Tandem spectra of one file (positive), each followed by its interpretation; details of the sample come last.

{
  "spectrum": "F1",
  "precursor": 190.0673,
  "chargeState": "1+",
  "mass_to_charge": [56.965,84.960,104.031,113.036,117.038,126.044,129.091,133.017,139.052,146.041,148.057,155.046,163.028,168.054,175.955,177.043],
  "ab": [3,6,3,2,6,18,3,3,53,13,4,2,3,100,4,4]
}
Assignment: Unassigned. Eluted at 2.1 min.

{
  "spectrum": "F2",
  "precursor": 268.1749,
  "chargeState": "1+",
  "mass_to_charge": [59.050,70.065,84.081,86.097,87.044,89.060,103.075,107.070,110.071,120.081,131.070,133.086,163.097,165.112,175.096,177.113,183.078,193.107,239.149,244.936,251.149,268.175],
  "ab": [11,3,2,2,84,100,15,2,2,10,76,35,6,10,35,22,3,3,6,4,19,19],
  "ann": ["C3H7O+","","","","C4H7O2+","C4H9O2+","C5H11O2+","","","","C6H11O3+","","C7H15O4+","C7H17O4+","C8H15O4+","C8H17O4+","","","C10H23O6+","","C11H23O6+","precursor"]
}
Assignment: Likely formula C11H22O6 ([M+NH4]+, ion C11H26NO6+). (p = 0.94). Eluted at 2.2 min.
Candidates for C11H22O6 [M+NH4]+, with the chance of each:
  COCCOCCOCCOCCOCC=O 0.22
  methyl 3-[2-[2-(2-methoxyethoxy)ethoxy]ethoxy]propanoate, COCCOCCOCCOCCC(=O)OC 0.14
  none of these 0.64

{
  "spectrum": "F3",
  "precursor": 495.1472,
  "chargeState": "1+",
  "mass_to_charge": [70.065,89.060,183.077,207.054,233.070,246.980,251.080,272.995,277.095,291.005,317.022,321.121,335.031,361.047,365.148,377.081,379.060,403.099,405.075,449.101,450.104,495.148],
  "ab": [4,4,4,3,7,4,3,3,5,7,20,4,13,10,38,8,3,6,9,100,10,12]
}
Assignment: Unknown. Eluted at 2.2 min.

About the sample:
Source: Homo sapiens
MS platform: Q Exactive
Study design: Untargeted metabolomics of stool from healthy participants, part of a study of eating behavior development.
Clinical group: healthy
Extract: ethanol-water (9:1)
Material: stool
Method: C18 RP-UHPLC, Q Exactive, positive mode
Data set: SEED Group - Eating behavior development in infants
